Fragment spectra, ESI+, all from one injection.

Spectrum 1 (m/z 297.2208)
strong (>30%): 297.2201 [precursor]
medium (5-30%): 81.0698 [C6H9+] 93.0700 [C7H9+] 95.0853 [C7H11+] 107.0851 [C8H11+] 131.0856 [C10H11+] 133.0646 [C9H9O+] 133.1007 [C10H13+] 145.1007 [C11H13+] 171.1162 [C13H15+] 185.1316 [C14H17+] 195.1169 [C15H15+] 199.1474 [C15H19+] 209.1320 [C16H17+] 213.1636 [C16H21+] 223.1483 [C17H19+] 227.1428 [C16H19O+] 237.1625 [C18H21+] 241.1583 [C17H21O+] 255.1729 269.2259 [C20H29+] 279.2107 [C21H27+]
Call: Composition C21H29O+; not identified further. Estimated probability 1.00. It comes off at 5.5 min.

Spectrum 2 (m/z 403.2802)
strong (>30%): 106.0497 [C3H8NO3+] 145.0606 [C5H9N2O3+]
medium (5-30%): 60.0447 [C2H6NO+] 109.1012 [C8H13+] 116.0340 [C4H6NO3+] 163.0714 [C5H11N2O4+] 252.2319 [C16H30NO+] 270.2426 [C16H32NO2+] 298.2372 [C17H32NO3+] 367.2590 [C20H35N2O4+] 385.2700 [C20H37N2O5+] 403.2832 [precursor]
weak (<5%): 69.0702 81.0700 83.0854 88.0392 95.0854 135.1170 [C10H15+] 187.0703 [C7H11N2O4+] 205.1948 223.2055 [C15H27O+]
Call: Ion C20H39N2O6+, likely [M+H]+ of C20H38N2O6; structure open. Likely class: Carboxylic acids and derivatives. Estimated probability 0.99. It comes off at 5.7 min.
Possible structures for C20H38N2O6 [M+H]+ (probability): CC(C)CCCCCCCCCC(O)CC(=O)NCC(=O)NC(CO)C(=O)O (in silico) (12%); CCCCCCCCCCCCC(O)CC(=O)NCC(=O)NC(CO)C(=O)O (in silico) (6%); other (82%)

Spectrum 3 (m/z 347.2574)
strong (>30%): 67.0545 [C5H7+] 69.0702 [C5H9+] 81.0699 [C6H9+] 87.0440 91.0542 [C7H7+] 93.0698 [C7H9+] 95.0854 [C7H11+] 105.0697 [C8H9+] 107.0856 [C8H11+] 109.1012 [C8H13+] 119.0855 [C9H11+] 121.1012 [C9H13+] 123.1168 [C9H15+] 131.0854 [C10H11+] 133.1009 [C10H13+] 145.1007 [C11H13+] 147.1166 [C11H15+] 163.1116 [C11H15O+] 165.1274 [C11H17O+] 219.1736 [C15H23O+] 329.2472 [C22H33O2+] 347.2571 [precursor]
Call: Level 3: related to FA 18:4, with +C4H6O (+70.0419 Da). So [M+H]+ of C22H34O3. Treat the relationship as a lead only. It comes off at 5.7 min.

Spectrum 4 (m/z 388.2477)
strong (>30%): 95.0854 [C7H11+] 154.0496 [C7H8NO3+] 164.1069 [C10H14NO+] 210.1123 [C11H16NO3+] 230.1538 [C15H20NO+] 276.1591 [C16H22NO3+] 342.2423 [C22H32NO2+] 370.2378 [C23H32NO3+] 388.2497 [precursor]
medium (5-30%): 81.0700 [C6H9+] 107.0855 [C8H11+] 109.1010 [C8H13+] 110.0600 [C6H8NO+] 119.0855 [C9H11+] 121.1014 [C9H13+] 135.1166 [C10H15+] 145.1011 [C11H13+] 182.0808 [C9H12NO3+] 282.2788 324.2317 [C22H30NO+] 360.2522 [C22H34NO3+] 370.2949
Call: Composition C23H34NO4+; not identified further. Estimated probability 0.99. It comes off at 5.7 min.
Possible structures for C23H35NO5 [M+H-H2O]+ (probability): ircinialactam C, CC(=CCCC1=CCN(CC(=O)O)C1=O)CCC=C(C)CCCC(C)CC(=O)O (18%); CC(=CCCC1=CC(=O)N(CC(=O)O)C1)CCC=C(C)CCCC(C)CC(=O)O (5%); other (77%)

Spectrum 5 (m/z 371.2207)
strong (>30%): 123.0439 [C7H7O2+] 163.0752 [C10H11O2+]
medium (5-30%): 81.0700 [C6H9+] 93.0699 [C7H9+] 95.0854 [C7H11+] 99.0442 [C5H7O2+] 107.0853 [C8H11+] 109.1011 [C8H13+] 119.0853 [C9H11+] 121.1007 [C9H13+] 133.1008 [C10H13+] 135.1166 [C10H15+] 147.1167 [C11H15+] 149.0595 [C9H9O2+] 175.0750 [C11H11O2+] 175.1115 [C12H15O+] 177.0905 [C11H13O2+] 193.1221 [C12H17O2+] 235.1695 [C15H23O2+] 249.1853 [C16H25O2+] 353.2094 [C23H29O3+] 371.2171 [precursor]
Call: Ion formula probably C23H31O4+. Estimated probability 0.70. It comes off at 5.7 min.

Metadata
Source given for the study: environmental samples
Instrument: Q Exactive
Preparation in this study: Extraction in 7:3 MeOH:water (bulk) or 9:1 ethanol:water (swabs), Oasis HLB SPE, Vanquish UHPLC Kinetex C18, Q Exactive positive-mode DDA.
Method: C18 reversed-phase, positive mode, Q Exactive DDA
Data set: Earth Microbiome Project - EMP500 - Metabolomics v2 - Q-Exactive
